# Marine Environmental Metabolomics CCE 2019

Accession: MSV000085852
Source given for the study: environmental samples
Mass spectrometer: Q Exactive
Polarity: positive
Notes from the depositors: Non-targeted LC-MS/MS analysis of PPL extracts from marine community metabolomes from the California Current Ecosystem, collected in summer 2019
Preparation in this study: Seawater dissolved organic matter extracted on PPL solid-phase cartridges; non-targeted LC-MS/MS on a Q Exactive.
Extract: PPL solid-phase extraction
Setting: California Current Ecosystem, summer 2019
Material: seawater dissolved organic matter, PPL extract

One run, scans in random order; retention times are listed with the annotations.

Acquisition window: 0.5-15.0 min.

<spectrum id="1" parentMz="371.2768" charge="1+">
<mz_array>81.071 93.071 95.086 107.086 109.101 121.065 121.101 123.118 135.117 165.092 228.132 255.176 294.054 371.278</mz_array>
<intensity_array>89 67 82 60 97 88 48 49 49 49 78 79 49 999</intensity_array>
<annotation>"C6H9+" "C7H9+" "C7H11+" "C8H11+" "C8H13+" "C8H9O+" "C9H13+" "C9H15+" "C10H15+" "" "" "" "" "C19H40NaO5+ precursor"</annotation>
</spectrum>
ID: Likely formula C19H40O5 ([M+Na]+, ion C19H40NaO5+). Another ion of the same compound would help confirm this. Estimated probability 0.92. Retention 639 s.

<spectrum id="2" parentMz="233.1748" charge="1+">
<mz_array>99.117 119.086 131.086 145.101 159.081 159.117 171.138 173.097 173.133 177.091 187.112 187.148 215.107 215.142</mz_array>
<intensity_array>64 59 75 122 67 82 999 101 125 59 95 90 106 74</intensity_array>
<annotation>"C7H15+" "C9H11+" "C10H11+" "" "" "" "C10H19O2+ loss of C2H6O2" "" "" "" "" "" "" ""</annotation>
</spectrum>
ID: Likely formula C12H24O4 ([M+H]+, ion C12H25O4+). Estimated probability 0.98. Retention 513 s.

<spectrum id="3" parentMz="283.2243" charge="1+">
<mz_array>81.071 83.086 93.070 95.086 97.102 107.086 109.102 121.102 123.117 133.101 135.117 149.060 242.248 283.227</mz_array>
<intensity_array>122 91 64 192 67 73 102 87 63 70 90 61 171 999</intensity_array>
<annotation>"C6H9+" "C6H11+" "C7H9+" "C7H11+" "C7H13+" "C8H11+" "C8H13+" "C9H13+" "C9H15+" "" "C10H15+" "" "" "C15H32NaO3+ precursor"</annotation>
</spectrum>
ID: Likely formula C15H32O3 ([M+Na]+, ion C15H32NaO3+). Another ion of the same compound would help confirm this. Estimated probability 0.91. Retention 640 s.

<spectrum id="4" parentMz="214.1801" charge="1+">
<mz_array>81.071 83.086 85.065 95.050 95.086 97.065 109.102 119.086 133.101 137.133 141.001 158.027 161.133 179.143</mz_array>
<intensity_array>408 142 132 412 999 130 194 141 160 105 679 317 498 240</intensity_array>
<annotation>"C6H9+" "C6H11+" "C5H9O+" "C6H7O+" "C7H11+" "C6H9O+" "C8H13+" "C9H11+ loss of C3H13NO2" "C10H13+ loss of C2H11NO2" "C10H17+ loss of C2H7NO2" "" "" "C12H17+ loss of 2 H2O + NH3" "C12H19O+ loss of H2O + NH3"</annotation>
</spectrum>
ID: The ion is C12H24NO2+. Estimated probability 0.91. Retention 515 s.

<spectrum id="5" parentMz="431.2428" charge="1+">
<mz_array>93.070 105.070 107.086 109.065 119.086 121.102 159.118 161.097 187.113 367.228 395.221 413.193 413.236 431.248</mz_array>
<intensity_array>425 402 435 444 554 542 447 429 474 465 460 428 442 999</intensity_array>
<annotation>"C7H9+" "C8H9+" "C8H11+" "C7H9O+" "C9H11+" "C9H13+" "C12H15+" "C11H13O+" "C13H15O+" "C24H31O3+ loss of CH2O2 + H2O" "" "" "" "C25H35O6+ precursor"</annotation>
</spectrum>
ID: The ion is C25H35O6+. Estimated probability 0.99. Retention 522 s.

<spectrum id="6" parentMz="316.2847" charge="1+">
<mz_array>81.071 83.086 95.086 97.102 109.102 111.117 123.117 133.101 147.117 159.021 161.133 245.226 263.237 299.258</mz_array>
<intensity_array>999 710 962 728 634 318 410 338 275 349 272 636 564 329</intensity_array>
<annotation>"C6H9+" "C6H11+" "C7H11+" "C7H13+" "C8H13+" "C8H15+" "C9H15+" "C10H13+" "C11H15+" "" "C12H17+" "C18H29+ loss of H9NO3" "C18H31O+ loss of 2 H2O + NH3" "C18H35O3+ loss of NH3"</annotation>
</spectrum>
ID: The ion is C18H38NO3+. Estimated probability 1.00. Retention 571 s.

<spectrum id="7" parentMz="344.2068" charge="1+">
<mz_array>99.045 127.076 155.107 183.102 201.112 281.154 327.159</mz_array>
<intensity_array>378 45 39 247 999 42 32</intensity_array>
<annotation>"C5H7O2+" "C7H11O2+" "" "C10H15O3+" "C10H17O4+" "" ""</annotation>
</spectrum>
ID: The ion is C17H30NO6+. Estimated probability 0.95. Retention 563 s.

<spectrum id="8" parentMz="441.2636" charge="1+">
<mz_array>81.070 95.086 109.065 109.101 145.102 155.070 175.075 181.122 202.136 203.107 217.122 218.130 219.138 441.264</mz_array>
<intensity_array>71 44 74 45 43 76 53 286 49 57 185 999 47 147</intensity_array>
<annotation>"C6H9+" "C7H11+" "C7H9O+" "C8H13+" "" "C8H11O3+" "C11H11O2+" "C11H17O2+" "" "C13H15O2+" "C14H17O2+" "C14H18O2+•" "C14H19O2+" "C27H37O5+ precursor"</annotation>
</spectrum>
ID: The ion is C27H37O5+. Estimated probability 0.91. Retention 630 s.

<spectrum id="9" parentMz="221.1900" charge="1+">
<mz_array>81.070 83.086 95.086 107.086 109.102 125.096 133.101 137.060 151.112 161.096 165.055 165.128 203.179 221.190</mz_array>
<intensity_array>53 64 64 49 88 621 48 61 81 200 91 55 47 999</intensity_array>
<annotation>"C6H9+" "C6H11+" "C7H11+" "C8H11+" "C8H13+" "C8H13O+ loss of C7H12" "C10H13+ loss of C5H12O" "" "C10H15O+ loss of C5H10" "" "" "C11H17O+ loss of C4H8" "C15H23+ loss of H2O" "C15H25O+ precursor"</annotation>
</spectrum>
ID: Likely formula C15H24O ([M+H]+, ion C15H25O+). Estimated probability 0.97. Retention 636 s.

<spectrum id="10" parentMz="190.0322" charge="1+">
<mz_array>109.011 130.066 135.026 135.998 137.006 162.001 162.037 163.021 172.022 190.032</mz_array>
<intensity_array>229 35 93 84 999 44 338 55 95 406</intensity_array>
<annotation>"C6H5S+ loss of C4H3NO" "" "C8H7S+ loss of C2HNO" "" "C7H5OS+ loss of C3H3N" "" "C9H8NS+ loss of CO" "C9H7OS+ loss of HCN" "C10H6NS+ loss of H2O" "C10H8NOS+ precursor"</annotation>
</spectrum>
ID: The ion is C10H8NOS+. Estimated probability 0.99. Retention 224 s.

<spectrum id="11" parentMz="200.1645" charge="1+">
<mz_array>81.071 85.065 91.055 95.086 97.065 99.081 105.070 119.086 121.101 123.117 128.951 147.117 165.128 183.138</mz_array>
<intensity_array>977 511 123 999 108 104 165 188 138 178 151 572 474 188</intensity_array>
<annotation>"C6H9+" "C5H9O+" "C7H7+" "C7H11+" "C6H9O+" "C6H11O+" "C8H9+ loss of C3H13NO2" "C9H11+ loss of C2H11NO2" "C9H13+ loss of C2H9NO2" "C9H15+ loss of C2H7NO2" "" "C11H15+ loss of 2 H2O + NH3" "C11H17O+ loss of H2O + NH3" "C11H19O2+ loss of NH3"</annotation>
</spectrum>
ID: The ion is C11H22NO2+. Estimated probability 0.96. Retention 462 s.

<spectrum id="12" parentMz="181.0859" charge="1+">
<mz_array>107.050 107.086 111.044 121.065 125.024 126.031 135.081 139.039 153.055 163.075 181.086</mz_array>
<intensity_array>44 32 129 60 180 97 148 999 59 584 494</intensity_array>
<annotation>"C7H7O+ loss of C3H6O2" "" "C6H7O2+ loss of C4H6O" "C8H9O+ loss of C2H4O2" "C6H5O3+ loss of C4H8" "" "C9H11O+ loss of CH2O2" "C7H7O3+ loss of C3H6" "C8H9O3+ loss of C2H4" "C10H11O2+ loss of H2O" "C10H13O3+ precursor"</annotation>
</spectrum>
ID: The ion is C10H13O3+. Estimated probability 1.00. Retention 533 s.

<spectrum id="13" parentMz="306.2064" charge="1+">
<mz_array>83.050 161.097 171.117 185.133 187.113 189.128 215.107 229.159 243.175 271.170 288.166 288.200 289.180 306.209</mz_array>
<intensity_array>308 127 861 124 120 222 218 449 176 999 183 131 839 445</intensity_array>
<annotation>"C5H7O+" "C11H13O+" "C13H15+" "C14H17+" "C13H15O+" "C13H17O+" "" "C16H21O+ loss of C2H7NO2" "C17H23O+ loss of CH5NO2" "C18H23O2+ loss of H2O + NH3" "" "" "" "C18H28NO3+ precursor"</annotation>
</spectrum>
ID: Likely formula C18H24O3 ([M+NH4]+, ion C18H28NO3+). Estimated probability 0.94. Retention 565 s.

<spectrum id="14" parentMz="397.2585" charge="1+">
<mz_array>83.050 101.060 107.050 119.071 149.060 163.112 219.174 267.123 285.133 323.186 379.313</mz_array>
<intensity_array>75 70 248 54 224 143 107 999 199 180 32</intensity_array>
<annotation>"C5H7O+" "C5H9O2+" "C7H7O+" "C5H11O3+" "C9H9O2+" "C11H15O+" "C15H23O+" "C14H19O5+" "C14H21O6+" "C18H27O5+ loss of C4H10O" ""</annotation>
</spectrum>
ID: Likely formula C22H36O6 ([M+H]+, ion C22H37O6+). Estimated probability 0.91. Retention 561 s.
Possible structures for C22H36O6 [M+H]+ (probability): CC(C)(C)c1cc(CCC(=O)OCC(CO)(CO)CO)cc(C(C)(C)C)c1O (44%); something else (56%)

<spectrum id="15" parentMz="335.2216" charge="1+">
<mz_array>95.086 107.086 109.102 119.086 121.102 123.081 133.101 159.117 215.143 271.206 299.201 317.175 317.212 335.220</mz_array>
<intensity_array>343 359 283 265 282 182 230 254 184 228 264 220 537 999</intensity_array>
<annotation>"C7H11+" "C8H11+" "C8H13+" "C9H11+" "C9H13+" "" "C10H13+" "C12H15+" "" "" "C20H27O2+ loss of 2 H2O" "" "C20H29O3+ loss of H2O" "C20H31O4+ precursor"</annotation>
</spectrum>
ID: Level 3: related to the [M+H-H2O]+ ion of 7-hydroxy-10-(hydroxymethyl)-4,8,11,15-tetramethylbicyclo[11.2.0]pentadeca-4,8,14-trien-6-one, CC1=CC(=O)C(O)C(C)=CC(CO)C(C)CC2C=C(C)C2CC1, with +H2O2 (+34.0055 Da). Ion formula C20H31O4+. The formula is firmer than the structure. Retention 586 s.

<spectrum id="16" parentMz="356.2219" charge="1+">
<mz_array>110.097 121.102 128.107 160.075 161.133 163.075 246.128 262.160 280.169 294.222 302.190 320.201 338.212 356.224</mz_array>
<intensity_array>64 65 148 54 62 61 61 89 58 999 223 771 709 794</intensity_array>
<annotation>"C7H12N+" "C9H13+" "C7H14NO+" "C10H10NO+" "C12H17+" "C10H11O2+" "" "C19H20N+ loss of C3H10O3" "" "C21H28N+ loss of CH2O3" "C22H24N+ loss of 3 H2O" "C22H26NO+ loss of 2 H2O" "C22H28NO2+ loss of H2O" "C22H30NO3+ precursor"</annotation>
</spectrum>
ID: The ion is C22H30NO3+. Estimated probability 1.00. Retention 546 s.

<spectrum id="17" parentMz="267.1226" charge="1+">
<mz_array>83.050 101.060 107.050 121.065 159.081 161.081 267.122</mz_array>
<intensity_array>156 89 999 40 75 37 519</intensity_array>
<annotation>"C5H7O+" "C5H9O2+" "C7H7O+" "" "C11H11O+" "" "C14H19O5+ precursor"</annotation>
</spectrum>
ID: The ion is C14H19O5+. Estimated probability 0.99. Retention 560 s.

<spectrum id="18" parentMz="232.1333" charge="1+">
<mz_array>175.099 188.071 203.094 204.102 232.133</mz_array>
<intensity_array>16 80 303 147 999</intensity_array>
<annotation>"" "C11H10NO2+ loss of C3H8" "C12H13NO2+•" "C12H14NO2+ loss of C2H4" "C14H18NO2+ precursor"</annotation>
</spectrum>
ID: [M+H]+ of 7-Diethylamino-4-methylcoumarin (C14H17NO2); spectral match. CCN(CC)c1ccc2c(C)cc(=O)oc2c1. Retention 569 s.

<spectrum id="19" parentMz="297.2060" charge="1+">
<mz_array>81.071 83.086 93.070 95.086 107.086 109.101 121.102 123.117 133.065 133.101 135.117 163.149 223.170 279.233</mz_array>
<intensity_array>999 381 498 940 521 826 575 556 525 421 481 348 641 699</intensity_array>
<annotation>"C6H9+" "C6H11+" "C7H9+" "C7H11+" "C8H11+" "C8H13+" "C9H13+" "C9H15+" "C9H9O+" "C10H13+" "C10H15+" "C12H19+" "C14H23O2+ loss of C3H6O2" ""</annotation>
</spectrum>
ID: The ion is C17H29O4+. Estimated probability 0.96. Retention 647 s.

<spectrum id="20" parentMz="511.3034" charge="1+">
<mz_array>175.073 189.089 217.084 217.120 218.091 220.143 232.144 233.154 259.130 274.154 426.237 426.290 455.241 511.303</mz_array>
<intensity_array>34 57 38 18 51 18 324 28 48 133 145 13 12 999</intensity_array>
<annotation>"C9H12NaO2+" "C10H14NaO2+" "C11H14NaO3+" "C12H18NaO2+" "" "" "" "C15H21O2+" "" "" "" "" "" "C29H44NaO6+ precursor"</annotation>
</spectrum>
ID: Likely formula C29H44O6 ([M+Na]+, ion C29H44NaO6+). Another ion of the same compound would help confirm this. Estimated probability 0.91. Retention 648 s.

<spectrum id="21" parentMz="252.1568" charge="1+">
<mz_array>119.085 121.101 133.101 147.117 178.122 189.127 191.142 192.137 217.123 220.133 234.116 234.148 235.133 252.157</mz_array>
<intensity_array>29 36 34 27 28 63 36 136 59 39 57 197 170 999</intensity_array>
<annotation>"C9H11+" "C9H13+" "" "C11H15+" "" "" "C11H20NaO+ loss of CH3NO2" "C10H19NNaO+ loss of C2H4O2" "" "" "" "C12H21NNaO2+ loss of H2O" "" "C12H23NNaO3+ precursor"</annotation>
</spectrum>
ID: Likely formula C12H23NO3 ([M+Na]+, ion C12H23NNaO3+). Likely class: Fatty Acyls. Another ion of the same compound would help confirm this. Estimated probability 0.91. Retention 398 s.

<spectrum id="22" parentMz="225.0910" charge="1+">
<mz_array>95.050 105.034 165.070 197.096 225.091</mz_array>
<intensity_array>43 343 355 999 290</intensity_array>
<annotation>"C6H7O+" "C7H5O+" "C13H9+ loss of C2H4O2" "C14H13O+ loss of CO" "C15H13O2+ precursor"</annotation>
</spectrum>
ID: The ion is C15H13O2+. Estimated probability 1.00. Retention 586 s.

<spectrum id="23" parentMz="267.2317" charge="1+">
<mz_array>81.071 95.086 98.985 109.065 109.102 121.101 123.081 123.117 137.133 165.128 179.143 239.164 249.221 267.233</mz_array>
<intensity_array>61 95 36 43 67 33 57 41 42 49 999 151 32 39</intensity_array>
<annotation>"C6H9+" "C7H11+" "" "C7H9O+" "C8H13+" "" "C8H11O+" "C9H15+" "C10H17+" "C11H17O+" "C12H19O+ loss of C5H12O" "" "" "C17H31O2+ precursor"</annotation>
</spectrum>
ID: Best ion formula, uncertain: C17H31O2+. Estimated probability 0.79. Retention 634 s.

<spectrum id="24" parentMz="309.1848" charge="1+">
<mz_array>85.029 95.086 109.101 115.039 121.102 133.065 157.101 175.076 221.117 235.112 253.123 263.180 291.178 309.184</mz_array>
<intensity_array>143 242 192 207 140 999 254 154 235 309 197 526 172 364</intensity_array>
<annotation>"C4H5O2+" "C7H11+" "C8H13+" "" "C9H13+" "C9H9O+" "C12H13+" "C11H11O2+" "" "C17H15O+ loss of C4H10O" "C17H17O2+ loss of C4H8" "C20H23+ loss of CH2O2" "" "C21H25O2+ precursor"</annotation>
</spectrum>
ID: The ion is C21H25O2+. Estimated probability 0.98. Retention 641 s.

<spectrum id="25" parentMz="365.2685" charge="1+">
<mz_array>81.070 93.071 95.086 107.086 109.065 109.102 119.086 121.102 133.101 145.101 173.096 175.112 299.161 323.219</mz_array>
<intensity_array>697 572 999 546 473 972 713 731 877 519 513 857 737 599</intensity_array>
<annotation>"C6H9+" "C7H9+" "C7H11+" "C8H11+" "C7H9O+" "C8H13+" "C9H11+" "C9H13+" "C10H13+" "" "C12H13O+" "C12H15O+" "" ""</annotation>
</spectrum>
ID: The ion is C22H37O4+. Estimated probability 0.99. Retention 620 s.
